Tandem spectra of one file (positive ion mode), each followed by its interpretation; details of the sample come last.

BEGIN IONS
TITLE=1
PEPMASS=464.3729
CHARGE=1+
464.374 100 C28H50NO4+ precursor
223.169 98 C14H23O2+
447.349 89 C28H47O4+
429.335 34 C28H45O3+
411.326 32 C28H43O2+
205.158 22 C14H21O+
163.148 20 C12H19+
187.147 14 C14H19+
401.339 7 C27H45O2+
393.313 7 C28H41O+
END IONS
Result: Tentative composition C28H50NO4+. RT 1.7 min.

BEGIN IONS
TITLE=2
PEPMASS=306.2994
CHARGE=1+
107.071 100 C4H11O3+
289.274 72 C17H37O3+
306.299 47 C17H40NO3+ precursor
89.062 38
288.262 9
219.176 5
57.075 4
71.085 4
55.057 2
END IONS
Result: Likely formula C17H36O3 ([M+NH4]+, ion C17H40NO3+). Likely class: Organooxygen compounds. RT 2.3 min.
Structure candidates for C17H36O3 [M+NH4]+, most likely first: 44% 2-(2-tridecoxyethoxy)ethanol, CCCCCCCCCCCCCOCCOCCO; 3% 2-[2-(11-methyldodecoxy)ethoxy]ethanol, CC(C)CCCCCCCCCCOCCOCCO; 53% something else

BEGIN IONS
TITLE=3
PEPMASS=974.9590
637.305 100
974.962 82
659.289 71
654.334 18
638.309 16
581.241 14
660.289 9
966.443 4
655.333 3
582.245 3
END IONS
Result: No annotation. RT 2.6 min.

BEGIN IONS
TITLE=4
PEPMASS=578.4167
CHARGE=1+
578.417 100 C30H61NO7P+ precursor
560.471 13
184.072 13 C5H15NO4P+
560.406 8 C30H59NO6P+
560.427 3
104.107 3 C5H14NO+
450.371 3 C24H53NO4P+
420.395 2
542.447 2
543.476 2
END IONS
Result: Lipid: LPC 22:1 (C30H60NO7P, [M+H]+). RT 3.4 min.

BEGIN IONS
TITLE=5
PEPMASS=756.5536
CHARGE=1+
756.562 100
184.073 14 C5H15NO4P+
184.084 11
738.501 7
720.719 6
365.145 3
739.613 3
125.000 2 C2H6O4P+
END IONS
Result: [M+H]+ of PC 34:3, C42H78NO8P (rule-based lipid annotation). RT 4.1 min.

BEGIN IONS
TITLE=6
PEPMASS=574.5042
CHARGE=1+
557.474 100 C33H65O6+
279.159 91
437.433 66 C29H57O2+
149.023 52
419.423 45
539.461 35
205.085 35
465.432 30 C30H57O3+
521.472 9
149.133 6 C11H17+
END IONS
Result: Best formula C33H64O6 as [M+NH4]+; not identified further. RT 4.2 min.

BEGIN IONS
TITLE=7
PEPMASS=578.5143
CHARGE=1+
561.486 100 C36H65O4+
578.511 60 C36H68NO4+ precursor
543.477 26 C36H63O3+
525.469 9
279.233 4
301.139 4
405.372 3
281.247 2
560.480 2
END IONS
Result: Likely formula C36H64O4 ([M+NH4]+, ion C36H68NO4+). Likely class: Fatty Acyls. RT 4.5 min.
Structure candidates for C36H64O4 [M+NH4]+, most likely first: 30% CCCCCCC1C=CC(CCCCCCCC(=O)O)C(C=CCCCCCCCC(=O)O)C1CCCCCC; 13% CCCCCC=CCC1C(CCCCCC)C=CC(CCCCCCCC(=O)O)C1CCCCCCCC(=O)O; 9% CCCCCC1C=CC(CCCCCCCCC(=O)O)C(C=CCCCCCCCCC(=O)O)C1CCCCC; 48% something else

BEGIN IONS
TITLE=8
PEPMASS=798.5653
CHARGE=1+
780.556 100 C44H79NO8P+
798.564 73 C44H81NO9P+ precursor
184.073 17 C5H15NO4P+
391.285 10 C24H39O4+
END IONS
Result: Likely formula C44H80NO9P ([M+H]+, ion C44H81NO9P+). Likely class: Glycerophospholipids. RT 4.5 min.

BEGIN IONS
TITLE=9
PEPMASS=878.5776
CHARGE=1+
601.520 100 C39H69O4+
861.544 16 C45H82O13P+
860.603 3
711.545 3
796.553 2
END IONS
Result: Level 3: PI 36:3 | C45H81O13P | [M+NH4]+. Only the total of carbons and double bonds is known. RT 5.5 min.

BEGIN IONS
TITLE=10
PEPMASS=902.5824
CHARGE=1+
902.573 100 C47H85NO13P+ precursor
625.521 61
885.551 11 C47H82O13P+
119.026 3
842.502 2
339.299 1
184.075 1
END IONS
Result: The ion is C47H85NO13P+. Likely class: Glycerophospholipids. RT 5.5 min.

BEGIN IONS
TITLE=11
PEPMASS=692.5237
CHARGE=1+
692.521 100 C37H75NO8P+ precursor
184.073 18 C5H15NO4P+
414.272 14
413.266 8 C19H42O7P+
302.147 3
301.143 3 C18H21O4+
185.086 1
610.328 1
125.006 1
607.330 1
END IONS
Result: phosphatidylcholine; PC 29:0; C37H74NO8P; [M+H]+. RT 5.6 min.

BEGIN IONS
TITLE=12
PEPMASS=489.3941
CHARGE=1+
489.395 100 C31H53O4+ precursor
429.374 68 C29H49O2+
177.090 11 C11H13O2+
383.366 4 C28H47+
131.086 3 C10H11+
165.092 3
191.142 3 C13H19O+
149.096 3 C10H13O+
401.373 3
373.312 3
END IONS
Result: The ion is C31H53O4+. RT 5.7 min.

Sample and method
Method: reversed-phase LC-MS QTOF positive mode
Run type: pooled QC
Study: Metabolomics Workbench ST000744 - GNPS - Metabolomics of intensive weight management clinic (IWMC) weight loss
Tags: Metabolomics Workbench, ST000744, MS analysis
Repository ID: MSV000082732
